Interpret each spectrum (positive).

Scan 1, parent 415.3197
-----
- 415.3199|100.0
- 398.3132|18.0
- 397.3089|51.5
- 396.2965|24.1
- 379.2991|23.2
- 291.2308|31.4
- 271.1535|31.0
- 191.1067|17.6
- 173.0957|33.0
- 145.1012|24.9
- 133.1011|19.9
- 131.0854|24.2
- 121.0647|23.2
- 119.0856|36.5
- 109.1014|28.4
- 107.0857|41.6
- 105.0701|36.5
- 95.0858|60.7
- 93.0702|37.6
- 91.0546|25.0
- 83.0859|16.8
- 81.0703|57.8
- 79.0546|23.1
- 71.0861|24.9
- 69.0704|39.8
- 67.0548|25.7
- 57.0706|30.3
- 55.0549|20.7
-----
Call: Composition C27H43O3+; not identified further. Estimated probability 0.99. RT = 3.1 min.
Annotated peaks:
55.0549: C4H7+
57.0706: C4H9+
67.0548: C5H7+
69.0704: C5H9+
71.0861: C5H11+
79.0546: C6H7+
81.0703: C6H9+
83.0859: C6H11+
91.0546: C7H7+
93.0702: C7H9+
95.0858: C7H11+
105.0701: C8H9+
107.0857: C8H11+
109.1014: C8H13+
119.0856: C9H11+
121.0647: C8H9O+
131.0854: C10H11+
133.1011: C10H13+
145.1012: C11H13+
173.0957: C12H13O+
191.1067: C12H15O2+
291.2308: C19H31O2+ (loss of C8H12O)
379.2991: C27H39O+ (loss of 2 H2O)
397.3089: C27H41O2+ (loss of H2O)
415.3199: precursor

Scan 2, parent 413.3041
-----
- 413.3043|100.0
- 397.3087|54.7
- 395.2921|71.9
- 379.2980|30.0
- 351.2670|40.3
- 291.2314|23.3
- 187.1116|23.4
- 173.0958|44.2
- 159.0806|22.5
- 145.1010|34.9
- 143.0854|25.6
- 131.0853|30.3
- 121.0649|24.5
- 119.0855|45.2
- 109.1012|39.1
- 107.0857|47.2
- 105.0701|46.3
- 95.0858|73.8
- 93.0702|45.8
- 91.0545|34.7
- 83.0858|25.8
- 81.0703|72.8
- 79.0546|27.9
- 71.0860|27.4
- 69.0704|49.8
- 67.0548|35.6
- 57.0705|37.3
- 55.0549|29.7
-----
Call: Composition C27H41O3+; not identified further. Estimated probability 0.99. RT = 3.1 min.
Annotated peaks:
55.0549: C4H7+
57.0705: C4H9+
67.0548: C5H7+
69.0704: C5H9+
71.0860: C5H11+
79.0546: C6H7+
81.0703: C6H9+
83.0858: C6H11+
91.0545: C7H7+
93.0702: C7H9+
95.0858: C7H11+
105.0701: C8H9+
107.0857: C8H11+
109.1012: C8H13+
119.0855: C9H11+
121.0649: C8H9O+
131.0853: C10H11+
143.0854: C11H11+
145.1010: C11H13+
159.0806: C11H11O+
173.0958: C12H13O+
187.1116: C13H15O+
291.2314: C19H31O2+ (loss of C8H10O)
351.2670: C25H35O+ (loss of C2H6O2)
413.3043: precursor

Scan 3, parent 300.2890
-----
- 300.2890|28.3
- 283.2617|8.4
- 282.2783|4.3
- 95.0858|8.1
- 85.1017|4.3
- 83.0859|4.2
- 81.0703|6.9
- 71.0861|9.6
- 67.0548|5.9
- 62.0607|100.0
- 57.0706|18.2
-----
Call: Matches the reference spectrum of Palmitoylethanolamide. Formula C18H37NO2, ion [M+H]+, structure CCCCCCCCCCCCCCCC(=O)NCCO. Lipid shorthand: NAE 16:0. Chain, branch and double-bond positions are not determined. RT = 3.2 min.
Annotated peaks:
57.0706: C4H9+
62.0607: C2H8NO+
67.0548: C5H7+
71.0861: C5H11+
81.0703: C6H9+
83.0859: C6H11+
85.1017: C6H13+
95.0858: C7H11+
282.2783: C18H36NO+ (loss of H2O)
300.2890: precursor

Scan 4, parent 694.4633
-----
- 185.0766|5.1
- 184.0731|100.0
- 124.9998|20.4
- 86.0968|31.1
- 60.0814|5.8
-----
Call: [M]+ of PC 27:1;O2, C35H69NO10P. Estimated probability 0.94. RT = 3.2 min.
Annotated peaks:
60.0814: C3H10N+
86.0968: C5H12N+
124.9998: C2H6O4P+
184.0731: C5H15NO4P+

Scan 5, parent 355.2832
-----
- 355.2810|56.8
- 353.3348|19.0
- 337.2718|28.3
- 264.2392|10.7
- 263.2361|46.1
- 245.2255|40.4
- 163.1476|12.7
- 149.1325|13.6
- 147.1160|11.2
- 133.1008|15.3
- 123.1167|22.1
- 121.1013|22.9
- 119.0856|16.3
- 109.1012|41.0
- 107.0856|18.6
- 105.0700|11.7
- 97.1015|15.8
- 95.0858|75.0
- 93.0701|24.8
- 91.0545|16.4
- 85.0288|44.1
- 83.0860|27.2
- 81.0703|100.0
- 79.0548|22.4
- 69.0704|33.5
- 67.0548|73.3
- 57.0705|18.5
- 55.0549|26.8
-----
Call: Tentative: MG 18:2 (C21H38O4, [M+H]+). RT = 3.2 min.
Annotated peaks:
79.0548: C6H7+
81.0703: C6H9+
83.0860: C6H11+
91.0545: C7H7+
93.0701: C7H9+
95.0858: C7H11+
97.1015: C7H13+
105.0700: C8H9+
107.0856: C8H11+
109.1012: C8H13+
119.0856: C9H11+
121.1013: C9H13+
123.1167: C9H15+
133.1008: C10H13+
149.1325: C11H17+
163.1476: C12H19+ (loss of C9H20O4)
245.2255: C18H29+ (loss of C3H10O4)
263.2361: C18H31O+ (loss of C3H8O3)
355.2810: precursor

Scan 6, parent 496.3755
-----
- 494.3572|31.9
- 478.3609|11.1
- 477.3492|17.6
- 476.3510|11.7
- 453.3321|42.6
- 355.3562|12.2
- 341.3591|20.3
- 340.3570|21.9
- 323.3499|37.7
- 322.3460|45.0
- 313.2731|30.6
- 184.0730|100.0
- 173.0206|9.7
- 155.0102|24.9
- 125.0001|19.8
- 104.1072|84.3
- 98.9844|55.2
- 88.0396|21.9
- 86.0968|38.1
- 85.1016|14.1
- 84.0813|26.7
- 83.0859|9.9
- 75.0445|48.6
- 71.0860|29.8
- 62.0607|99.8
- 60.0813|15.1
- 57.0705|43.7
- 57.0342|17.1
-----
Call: Composition C25H55NO6P+; not identified further. Estimated probability 1.00. RT = 3.2 min.
Annotated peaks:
57.0342: C3H5O+
57.0705: C4H9+
60.0813: C3H10N+
62.0607: C2H8NO+
71.0860: C5H11+
75.0445: C3H7O2+
83.0859: C6H11+
84.0813: C5H10N+
85.1016: C6H13+
86.0968: C5H12N+
88.0396: C3H6NO2+
98.9844: H4O4P+
104.1072: C5H14NO+
125.0001: C2H6O4P+
155.0102: C3H8O5P+
173.0206: C3H10O6P+
184.0730: C5H15NO4P+
313.2731: C19H37O3+ (loss of C6H18NO3P)
322.3460: C22H44N+ (loss of C3H11O6P)
340.3570: C22H46NO+ (loss of C3H9O5P)
355.3562: C23H47O2+ (loss of C2H8NO4P)

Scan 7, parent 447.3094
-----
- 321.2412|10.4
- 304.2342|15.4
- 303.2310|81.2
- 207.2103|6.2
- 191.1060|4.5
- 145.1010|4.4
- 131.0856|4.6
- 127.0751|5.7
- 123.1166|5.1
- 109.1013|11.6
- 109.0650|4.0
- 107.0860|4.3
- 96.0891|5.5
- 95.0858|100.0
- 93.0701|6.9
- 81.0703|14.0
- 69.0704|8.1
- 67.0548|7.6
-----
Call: Composition C27H43O5+; not identified further. Estimated probability 0.96. RT = 3.2 min.
Annotated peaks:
67.0548: C5H7+
69.0704: C5H9+
81.0703: C6H9+
93.0701: C7H9+
95.0858: C7H11+
107.0860: C8H11+
109.0650: C7H9O+
109.1013: C8H13+
123.1166: C9H15+
127.0751: C7H11O2+
131.0856: C10H11+
145.1010: C11H13+
191.1060: C12H15O2+
207.2103: C15H27+
303.2310: C20H31O2+ (loss of C7H12O3)
321.2412: C20H33O3+ (loss of C7H10O2)
Structure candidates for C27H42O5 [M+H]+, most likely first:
CC(C)CCCC(C)C1CCC2C(=CC(=O)OC3(C)CCC(O)CC3=O)C(=O)CCC21C: 0.19
none of these: 0.81

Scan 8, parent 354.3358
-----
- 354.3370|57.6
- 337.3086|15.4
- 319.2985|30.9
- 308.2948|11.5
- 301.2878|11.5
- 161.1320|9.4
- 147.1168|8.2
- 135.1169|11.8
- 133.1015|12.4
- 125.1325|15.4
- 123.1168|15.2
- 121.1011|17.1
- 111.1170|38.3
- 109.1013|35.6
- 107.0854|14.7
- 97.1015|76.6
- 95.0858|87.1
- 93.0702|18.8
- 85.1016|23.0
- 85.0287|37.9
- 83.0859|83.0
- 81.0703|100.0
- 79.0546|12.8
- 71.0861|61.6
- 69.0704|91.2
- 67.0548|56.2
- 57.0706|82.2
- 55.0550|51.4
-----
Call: Level 3: related to FA 22:1 amide, with +O (+15.9949 Da). Formula C22H43NO2, [M+H]+. The link is tentative. RT = 3.3 min.
Annotated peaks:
55.0550: C4H7+
57.0706: C4H9+
67.0548: C5H7+
69.0704: C5H9+
71.0861: C5H11+
79.0546: C6H7+
81.0703: C6H9+
83.0859: C6H11+
85.1016: C6H13+
93.0702: C7H9+
95.0858: C7H11+
97.1015: C7H13+
107.0854: C8H11+
109.1013: C8H13+
111.1170: C8H15+
121.1011: C9H13+
123.1168: C9H15+
125.1325: C9H17+
135.1169: C10H15+
319.2985: C22H39O+ (loss of H2O + NH3)
354.3370: precursor

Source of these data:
Source: Mus musculus
Instrument: Q Exactive Plus
Sample metadata: method: C8 column, positive mode, Q Exactive Plus; material: oesophagus; strain: C3H/HeJ; health: acute Chagas disease; time: 17 days after infection; treatment: infected, carnitine
Dataset: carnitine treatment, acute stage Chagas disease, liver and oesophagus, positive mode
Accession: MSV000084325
